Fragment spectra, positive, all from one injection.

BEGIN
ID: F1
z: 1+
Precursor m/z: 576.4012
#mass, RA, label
86.096, 0.125, C5H12N+
104.108, 0.340, C5H14NO+
161.117, 0.064, 
163.017, 0.066, C5H8O4P+
166.061, 0.072, 
180.105, 0.047, 
184.074, 0.956, C5H15NO4P+
185.079, 0.093, 
191.122, 0.054, 
197.115, 0.057, 
200.127, 0.060, 
222.123, 0.052, 
311.133, 0.048, 
338.205, 0.046, 
343.198, 0.053, 
349.253, 0.046, C18H38O4P+
355.198, 0.059, 
355.259, 0.046, 
376.256, 0.049, 
383.277, 0.052, 
385.082, 0.061, 
393.337, 0.065, C25H45O3+ (C5H14NO4P lost)
413.280, 0.048, 
479.244, 0.054, 
573.345, 0.053, 
573.398, 0.047, 
574.395, 0.055, 
576.405, 1.000, precursor
END
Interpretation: LPC 22:2, C30H58NO7P, [M+H]+; lysophosphatidylcholine by its class-specific fragments. The chain is known only by its carbons and double bonds. Retention 9.6 min.

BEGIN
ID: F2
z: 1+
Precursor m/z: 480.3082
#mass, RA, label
104.109, 0.063, 
216.063, 0.073, 
308.294, 0.107, 
339.290, 1.000, C21H39O3+ (C2H8NO4P lost)
340.293, 0.217, 
419.258, 0.089, C21H40O6P+ (C2H7NO lost)
462.299, 0.257, C23H45NO6P+ (H2O lost)
463.301, 0.064, 
480.308, 0.500, precursor
END
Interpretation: Lipid: LPE 18:1 (C23H46NO7P, [M+H]+). Retention 8.5 min.

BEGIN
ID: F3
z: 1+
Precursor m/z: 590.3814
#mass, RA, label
86.098, 0.043, C5H12N+
104.108, 0.210, C5H14NO+
125.000, 0.048, C2H6O4P+
184.074, 0.558, C5H15NO4P+
185.077, 0.070, 
258.110, 0.026, 
572.376, 0.043, C30H55NO7P+ (H2O lost)
590.382, 1.000, precursor
END
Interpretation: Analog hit: LPC 18:2 | [M+H]+ | delta +70.0419 | +C4H6O. Likely C30H56NO8P, observed as [M+H]+. The formula is firmer than the structure. Retention 8.9 min.

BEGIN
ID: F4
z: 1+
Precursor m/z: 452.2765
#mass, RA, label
104.108, 1.000, 
133.104, 0.154, 
139.007, 0.121, 
150.136, 0.194, 
163.970, 0.168, 
170.940, 0.132, 
179.104, 0.154, 
181.028, 0.143, C5H10O5P+
186.136, 0.135, 
203.196, 0.143, 
218.031, 0.128, 
224.980, 0.172, 
247.138, 0.157, 
282.274, 0.125, 
311.259, 0.817, C19H35O3+ (C2H8NO4P lost)
312.259, 0.128, 
314.932, 0.139, 
318.227, 0.168, 
323.166, 0.128, 
340.872, 0.125, 
361.171, 0.121, 
392.129, 0.139, 
395.256, 0.128, C19H40O6P+ (C2H3NO lost)
408.108, 0.190, 
411.008, 0.176, 
413.098, 0.125, 
434.257, 0.201, 
452.279, 0.659, precursor
END
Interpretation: Fragments are those of a lysophosphatidylethanolamine. Mass fits LPE 16:1, C21H42NO7P, as [M+H]+. Double-bond position and branching are not determined. Retention 7.8 min.

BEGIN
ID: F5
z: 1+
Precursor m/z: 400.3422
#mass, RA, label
85.029, 0.261, C4H5O2+
144.104, 0.022, 
341.269, 0.042, C20H37O4+ (C3H9N lost)
342.273, 0.011, 
400.343, 1.000, precursor
END
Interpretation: [M+H]+ of CAR 16:0, C23H45NO4 (rule-based lipid annotation). Retention 8.8 min.

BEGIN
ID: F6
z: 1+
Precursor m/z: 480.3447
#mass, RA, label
86.097, 0.150, C5H12N+
104.108, 0.555, C5H14NO+
105.112, 0.028, 
125.000, 0.170, C2H6O4P+
181.024, 0.092, 
184.073, 0.296, C5H15NO4P+
185.078, 0.029, 
240.099, 0.071, 
339.290, 0.068, C21H39O3+ (C3H12NO3P lost)
480.344, 1.000, precursor
END
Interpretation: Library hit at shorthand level: LPC O-16:1 | C24H50NO6P | [M+H]+. Retention 8.6 min.

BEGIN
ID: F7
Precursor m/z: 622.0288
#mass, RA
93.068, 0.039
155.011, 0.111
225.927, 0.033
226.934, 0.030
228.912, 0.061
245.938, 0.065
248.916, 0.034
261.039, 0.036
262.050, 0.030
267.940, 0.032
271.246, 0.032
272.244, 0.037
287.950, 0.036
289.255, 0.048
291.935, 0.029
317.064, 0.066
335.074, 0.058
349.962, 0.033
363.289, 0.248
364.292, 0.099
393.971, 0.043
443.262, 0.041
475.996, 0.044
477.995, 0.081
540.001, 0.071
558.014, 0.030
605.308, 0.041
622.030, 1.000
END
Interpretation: No confident match or formula. Retention 8.3 min.

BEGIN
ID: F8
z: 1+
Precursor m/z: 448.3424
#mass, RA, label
81.054, 0.011, 
81.071, 0.023, C6H9+
85.030, 0.167, C4H5O2+
86.032, 0.010, 
91.052, 0.011, 
93.071, 0.035, C7H9+
95.088, 0.018, 
99.046, 0.010, C5H7O2+
107.088, 0.028, 
109.101, 0.029, C8H13+
115.074, 0.010, 
119.085, 0.029, C9H11+
121.101, 0.010, C9H13+
129.070, 0.012, C10H9+
133.104, 0.028, 
135.117, 0.012, C10H15+
139.075, 0.010, 
144.103, 0.037, C7H14NO2+
147.118, 0.037, C11H15+
157.049, 0.024, 
159.119, 0.011, C12H15+
171.117, 0.011, C13H15+
182.083, 0.012, C9H12NO3+
185.129, 0.018, 
187.154, 0.012, 
226.108, 0.010, C11H16NO4+
309.176, 0.011, 
448.343, 1.000, precursor
END
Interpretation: Composition C27H46NO4+; not identified further. Class: Fatty Acyls. Retention 8.5 min.

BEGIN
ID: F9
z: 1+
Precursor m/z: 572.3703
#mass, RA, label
104.108, 0.221, C5H14NO+
125.000, 0.059, C2H6O4P+
184.073, 0.749, C9H12O4+•
185.077, 0.048, 
258.111, 0.032, C8H21NO6P+
554.365, 0.031, C30H53NO6P+ (H2O lost)
572.372, 1.000, precursor
END
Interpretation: Level 3: LPC 22:4 | C30H54NO7P | [M+H]+. Retention 8.7 min.

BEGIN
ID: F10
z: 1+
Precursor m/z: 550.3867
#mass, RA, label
86.098, 0.048, 
104.108, 0.331, C5H14NO+
125.001, 0.128, C2H6O4P+
184.074, 1.000, C5H15NO4P+
185.077, 0.082, 
532.377, 0.065, C28H55NO6P+ (H2O lost)
550.388, 0.923, precursor
END
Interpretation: Level 3: LPC 20:1 | C28H56NO7P | [M+H]+. Double-bond position and branching are not determined. Retention 9.3 min.

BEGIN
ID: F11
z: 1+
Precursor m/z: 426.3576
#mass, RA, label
85.029, 0.319, C4H5O2+
86.033, 0.018, 
144.103, 0.020, C7H14NO2+
367.285, 0.028, C22H39O4+ (C3H9N lost)
426.357, 1.000, precursor
END
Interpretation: Lipid CAR 18:1 (C25H48NO4, [M]+), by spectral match. Retention 9.0 min.

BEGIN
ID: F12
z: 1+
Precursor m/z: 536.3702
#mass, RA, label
86.096, 0.111, C5H12N+
89.064, 0.050, 
104.108, 0.202, C5H14NO+
124.997, 0.067, 
184.073, 0.816, 
276.854, 0.058, 
285.077, 0.050, 
293.131, 0.050, C16H22O3P+
296.160, 0.068, 
299.062, 0.068, 
306.943, 0.061, 
313.200, 0.054, 
318.875, 0.051, 
319.147, 0.055, 
353.304, 0.111, 
359.396, 0.054, 
376.227, 0.054, C18H35NO5P+ (C9H20O2 lost)
384.131, 0.060, 
436.777, 0.058, 
439.087, 0.057, 
451.316, 0.083, 
461.759, 0.057, 
490.014, 0.055, 
500.029, 0.054, 
519.365, 0.060, 
533.284, 0.057, 
533.376, 0.051, 
536.372, 1.000, precursor
END
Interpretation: [M+H]+ of LPC 19:1, C27H54NO7P (rule-based lipid annotation). Double-bond position and branching are not determined. Retention 8.9 min.

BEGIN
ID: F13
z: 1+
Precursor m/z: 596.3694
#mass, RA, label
86.097, 0.112, C5H12N+
104.108, 0.442, C5H14NO+
105.111, 0.114, 
125.001, 0.181, C2H6O4P+
133.089, 0.042, 
181.086, 0.056, 
184.074, 0.821, C5H15NO4P+
185.076, 0.064, 
251.162, 0.037, 
321.216, 0.068, 
339.217, 0.040, 
371.865, 0.036, 
497.379, 0.034, C29H54O4P+ (C3HNO3 lost)
503.233, 0.042, 
562.304, 0.042, 
578.351, 0.061, 
594.343, 0.040, 
596.372, 1.000, precursor
END
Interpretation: Level 3: LPC 24:6 | C32H54NO7P | [M+H]+. Retention 8.7 min.

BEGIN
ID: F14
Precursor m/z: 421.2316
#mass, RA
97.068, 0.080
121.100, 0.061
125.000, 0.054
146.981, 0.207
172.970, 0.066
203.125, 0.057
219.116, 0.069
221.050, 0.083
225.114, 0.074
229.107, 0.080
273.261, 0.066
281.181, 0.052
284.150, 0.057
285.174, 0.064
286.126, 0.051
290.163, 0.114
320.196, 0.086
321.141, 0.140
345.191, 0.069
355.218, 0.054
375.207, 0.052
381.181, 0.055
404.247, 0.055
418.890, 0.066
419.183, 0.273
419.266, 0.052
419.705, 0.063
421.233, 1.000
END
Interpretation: No annotation. Retention 8.8 min.

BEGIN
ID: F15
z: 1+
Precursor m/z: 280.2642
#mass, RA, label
81.071, 0.207, C6H9+ (C12H25NO lost)
83.086, 0.171, C6H11+ (C12H23NO lost)
95.087, 0.242, C7H11+ (C11H23NO lost)
97.102, 0.149, C7H13+ (C11H21NO lost)
100.076, 0.070, C5H10NO+ (C13H24 lost)
109.102, 0.192, C8H13+ (C10H21NO lost)
114.093, 0.086, C6H12NO+ (C12H22 lost)
121.103, 0.091, C9H13+ (C9H21NO lost)
123.118, 0.126, C9H15+ (C9H19NO lost)
128.108, 0.091, C7H14NO+ (C11H20 lost)
133.102, 0.070, C10H13+ (C8H21NO lost)
135.118, 0.075, C10H15+ (C8H19NO lost)
137.133, 0.080, C10H17+ (C8H17NO lost)
142.124, 0.087, C8H16NO+ (C10H18 lost)
147.117, 0.065, C11H15+ (C7H19NO lost)
149.134, 0.089, C11H17+ (C7H17NO lost)
151.150, 0.070, C11H19+ (C7H15NO lost)
161.134, 0.074, 
163.149, 0.093, C12H19+ (C6H15NO lost)
165.165, 0.077, C12H21+ (C6H13NO lost)
179.180, 0.069, C13H23+ (C5H11NO lost)
184.171, 0.075, C11H22NO+ (C7H12 lost)
198.186, 0.073, C12H24NO+ (C6H10 lost)
245.227, 0.380, C18H29+ (H2O + NH3 lost)
246.231, 0.092, 
263.238, 0.882, C18H31O+ (NH3 lost)
264.242, 0.195, 
280.265, 1.000, precursor
END
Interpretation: Composition C18H34NO+; not identified further. Retention 9.6 min.

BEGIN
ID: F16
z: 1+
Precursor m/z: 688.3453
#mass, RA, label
86.061, 0.135, C4H8NO+
122.062, 0.187, 
140.072, 0.121, 
145.101, 0.096, 
152.069, 0.246, 
169.106, 0.106, 
170.085, 0.134, C6H9FN5+
184.042, 0.091, C8H7FNO3+
188.092, 0.168, 
385.277, 1.000, 
386.274, 0.307, 
399.793, 0.105, 
508.282, 0.121, 
526.294, 0.445, C28H35F3N7+ (C6H10O5 lost)
527.300, 0.358, 
529.293, 0.093, 
568.304, 0.432, 
569.312, 0.146, C32H40F3N4O2+ (C2H5N3O3 lost)
604.305, 0.489, 
605.307, 0.375, 
634.316, 0.323, C34H39F3N7O2+ (3 H2O lost)
635.321, 0.111, 
652.323, 0.875, C34H41F3N7O3+ (2 H2O lost)
653.324, 0.522, 
670.335, 0.616, C34H43F3N7O4+ (H2O lost)
671.333, 0.347, 
686.316, 0.102, 
688.343, 0.552, precursor
END
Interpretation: C34H45F3N7O5+ fits the precursor and fragments; [M+H]+ of C34H44F3N7O5. Structure not assigned. Retention 7.9 min.

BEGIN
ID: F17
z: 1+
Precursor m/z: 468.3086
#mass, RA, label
124.017, 0.041, C2H7NO3P+
155.010, 0.087, 
216.055, 0.066, 
253.258, 0.057, 
296.295, 0.101, C19H38NO+ (C3H9O6P lost)
327.291, 1.000, C20H39O3+ (C2H8NO4P lost)
328.295, 0.302, 
329.295, 0.041, 
407.253, 0.065, 
448.318, 0.065, 
450.299, 0.189, C22H45NO6P+ (H2O lost)
451.305, 0.058, 
466.325, 0.073, 
468.310, 0.403, precursor
END
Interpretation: Fragments are those of a lysophosphatidylethanolamine. Mass fits LPE 17:0, C22H46NO7P, as [M+H]+. Retention 8.7 min.

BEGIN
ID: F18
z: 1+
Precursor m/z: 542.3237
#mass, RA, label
86.097, 0.043, C5H12N+
104.108, 0.287, C5H14NO+
125.000, 0.057, C2H6O4P+
184.074, 0.588, C5H15NO4P+
185.077, 0.032, 
524.314, 0.049, 
542.324, 1.000, precursor
END
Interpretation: Fragments are those of a lysophosphatidylcholine. Mass fits LPC 20:5, C28H48NO7P, as [M+H]+. Double-bond position and branching are not determined. Retention 7.8 min.

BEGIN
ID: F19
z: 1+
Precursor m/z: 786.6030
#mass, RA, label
104.105, 0.056, 
125.003, 0.111, 
184.074, 1.000, C5H15NO4P+
185.075, 0.125, 
786.599, 0.420, precursor
END
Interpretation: Composition C44H85NO8P+; not identified further. Retention 7.7 min.

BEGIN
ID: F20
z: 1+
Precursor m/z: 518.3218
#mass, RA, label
86.096, 0.042, C5H12N+
104.108, 0.189, C5H14NO+
125.001, 0.075, 
184.074, 1.000, 
459.247, 0.095, 
518.322, 0.186, precursor
END
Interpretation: Composition C24H50NNaO7P+; not identified further. Retention 8.5 min.

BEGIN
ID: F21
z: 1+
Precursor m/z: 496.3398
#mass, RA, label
81.070, 0.023, C6H9+
89.063, 0.026, 
98.985, 0.023, H4O4P+
104.109, 0.164, 
125.004, 0.032, 
155.010, 0.028, 
166.065, 0.047, C12H8N+
184.074, 0.453, C5H15NO4P+
185.077, 0.041, 
216.069, 0.053, 
217.044, 0.022, 
279.160, 0.028, 
297.693, 0.033, 
321.218, 0.033, 
324.330, 0.064, 
325.324, 0.027, 
355.321, 0.460, C22H43O3+ (C2H8NO4P lost)
356.333, 0.082, 
359.215, 0.030, 
367.032, 0.022, 
391.778, 0.023, 
435.287, 0.055, 
478.329, 0.233, 
479.333, 0.056, 
480.344, 0.021, 
493.345, 0.029, 
494.364, 0.042, 
496.342, 1.000, precursor
END
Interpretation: Composition C24H51NO7P+; not identified further. Class: Glycerophospholipids. Retention 9.5 min.

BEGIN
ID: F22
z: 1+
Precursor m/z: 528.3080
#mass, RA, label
95.086, 0.055, C7H11+
98.985, 0.095, H4O4P+
107.089, 0.057, 
109.100, 0.039, 
118.921, 0.046, 
119.086, 0.114, C9H11+
124.016, 0.077, C2H7NO3P+
131.086, 0.137, C10H11+
145.102, 0.046, C11H13+
155.012, 0.069, C3H8O5P+
159.119, 0.044, 
173.024, 0.039, 
173.134, 0.083, C13H17+
184.074, 0.139, C5H15NO4P+
198.053, 0.068, C5H13NO5P+
217.064, 0.038, C9H14O4P+
270.236, 0.037, 
270.279, 0.145, 
314.260, 0.069, 
356.298, 0.048, C24H38NO+ (C3H9O6P lost)
385.274, 0.049, C18H42O6P+ (C9H5NO lost)
387.292, 0.908, C25H39O3+ (C2H8NO4P lost)
388.292, 0.266, 
467.251, 0.063, 
510.301, 0.309, C27H45NO6P+ (H2O lost)
511.295, 0.145, 
526.298, 0.055, 
528.310, 1.000, precursor
END
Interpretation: Composition C27H47NO7P+; not identified further. Retention 8.3 min.

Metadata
Organism: Mus musculus
Mass spectrometer: maXis 4G
Material: peripheral blood plasma
Setting: germ-free
Dose: undiluted
Extract: methanol
Study: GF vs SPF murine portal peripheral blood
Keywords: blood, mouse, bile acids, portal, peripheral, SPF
